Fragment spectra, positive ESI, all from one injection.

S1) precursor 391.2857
121.103:104 123.080:92[C8H11O+] 133.100:107[C10H13+] 145.103:156[C11H13+] 157.101:101[C12H13+] 159.118:167[C12H15+] 173.132:108[C13H17+] 185.133:114[C14H17+] 207.137:116 213.166:101[C16H21+] 337.252:161[C24H33O+ (3 H2O lost)] 353.250:475 354.249:137 355.265:999[C24H35O2+ (2 H2O lost)] 356.268:161 371.258:592 372.269:94 373.274:623[C24H37O3+ (H2O lost)] 374.277:175 389.227:152 389.271:705 391.284:324[precursor]
Call: Composition C24H39O4+; not identified further. Likely class: Steroids and steroid derivatives. Estimated probability 1.00. Observed at 5.1 min.

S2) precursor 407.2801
119.086:189[C9H11+] 131.084:151 159.118:237[C12H15+] 161.132:172[C12H17+] 183.118:131[C14H15+] 211.153:153 333.219:118 341.250:111[C23H33O2+ (CH6O3 lost)] 351.231:236 353.250:999[C24H33O2+ (3 H2O lost)] 354.250:303 355.259:127 369.244:468 371.260:921[C24H35O3+ (2 H2O lost)] 372.261:271 373.270:105 387.257:736 388.258:173 389.267:621[C24H37O4+ (H2O lost)] 390.273:267 405.264:306 407.283:571[precursor]
Call: Composition C24H39O5+; not identified further. Likely class: Steroids and steroid derivatives. Estimated probability 1.00. Observed at 5.1 min.

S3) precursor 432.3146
135.118:162[C10H15+] 145.102:138[C11H13+] 147.118:125[C11H15+] 159.117:209[C12H15+] 161.134:261[C12H17+] 171.121:144 185.135:138 197.136:105 199.150:124[C15H19+] 213.165:170[C16H21+] 299.201:102[C20H27O2+] 337.257:167[C24H33O+ (C2H9NO3 lost)] 355.266:999[C24H35O2+ (C2H7NO2 lost)] 356.266:257 373.277:354[C24H37O3+ (C2H5NO lost)] 381.321:128 391.282:134 399.328:133 413.305:659 414.311:290 417.332:126 432.318:194
Call: Composition C26H42NO4+; not identified further. Likely class: Steroids and steroid derivatives. Estimated probability 0.96. Observed at 5.1 min.

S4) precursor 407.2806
119.086:85[C9H11+] 145.101:163[C11H13+] 157.102:101[C12H13+] 171.119:83 183.116:91[C14H15+] 215.145:82[C15H19O+] 335.237:138[C24H31O+ (H8O4 lost)] 341.251:100[C23H33O2+ (CH6O3 lost)] 351.234:113 353.247:850[C24H33O2+ (3 H2O lost)] 354.250:121 355.264:153 369.243:306 371.259:999[C24H35O3+ (2 H2O lost)] 372.257:155 373.272:190 387.254:484 388.259:200 389.273:424[C24H37O4+ (H2O lost)] 390.269:85 405.266:268 407.283:548[precursor]
Call: Composition C24H39O5+; not identified further. Likely class: Steroids and steroid derivatives. Estimated probability 1.00. Observed at 5.1 min.

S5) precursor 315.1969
95.086:102[C7H11+] 141.069:95[C11H9+] 142.162:106 145.101:119[C11H13+] 172.132:155 173.101:161 175.114:108[C12H15O+] 199.111:104[C14H15O+] 209.130:125 211.148:123[C16H19+] 251.179:507[C19H23+ (CH2O2 + H2O lost)] 253.193:140 262.153:93 269.190:999[C19H25O+ (CH2O2 lost)] 270.205:112 271.204:108 278.248:93 279.231:170 296.260:174 297.188:225[C20H25O2+ (H2O lost)] 299.200:180 315.198:982[precursor]
Call: Composition C20H27O3+; not identified further. Estimated probability 0.99. Observed at 5.3 min.

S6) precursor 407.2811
121.104:85 145.101:89[C11H13+] 147.118:94[C11H15+] 211.149:98[C16H19+] 213.164:160[C16H21+] 227.179:85[C17H23+] 243.141:235 323.259:82[C20H35O3+ (C4H4O2 lost)] 335.237:168[C24H31O+ (H8O4 lost)] 351.239:95 353.248:999[C24H33O2+ (3 H2O lost)] 354.250:168 355.264:288 369.241:91 371.259:691[C24H35O3+ (2 H2O lost)] 372.260:183 373.277:130 387.254:146 389.271:928[C24H37O4+ (H2O lost)] 390.270:190 405.266:155 407.277:420[precursor]
Call: Composition C24H39O5+; not identified further. Likely class: Steroids and steroid derivatives. Estimated probability 1.00. Observed at 5.3 min.

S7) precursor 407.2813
133.101:237[C10H13+] 137.093:200 149.097:182[C10H13O+] 159.118:339[C12H15+] 171.119:327[C13H15+] 183.119:182[C14H15+] 185.132:295[C14H17+] 197.132:252[C15H17+] 227.145:188 243.137:449 335.237:281[C24H31O+ (H8O4 lost)] 343.262:217[C23H35O2+ (CH2O2 + H2O lost)] 353.249:999[C24H33O2+ (3 H2O lost)] 354.256:313 355.267:206 369.242:217 371.259:741[C24H35O3+ (2 H2O lost)] 373.273:258 389.268:663[C24H37O4+ (H2O lost)] 390.267:229 405.259:382 407.283:400[precursor]
Call: Composition C24H39O5+; not identified further. Likely class: Steroids and steroid derivatives. Estimated probability 1.00. Observed at 5.3 min.

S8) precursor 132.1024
86.096:999[C5H12N+ (CH2O2 lost)] 113.965:103 130.010:40 132.102:724[precursor]
Call: C6H14NO2+; most likely C6H13NO2 as [M+H]+. No structure assigned. Likely class: Carboxylic acids and derivatives. Estimated probability 0.92. Observed at 5.5 min.
Chance of each structure for C6H13NO2 [M+H]+: 30% Isoleucine, CCC(C)C(N)C(=O)O; 5% Leucine, CC(C)CC(N)C(=O)O; 65% not listed

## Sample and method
Sample origin: Mus musculus
Mass spectrometer: maXis
Sample: material: feces; health: NASH, obese, no IgM; treatment: high-fat diet; method: reverse phase C18, ESI positive, maXis Impact HD; antibiotics: none; strain: C57Bl/6; time: 11 months; extract: ethanol-water (9:1)
Project: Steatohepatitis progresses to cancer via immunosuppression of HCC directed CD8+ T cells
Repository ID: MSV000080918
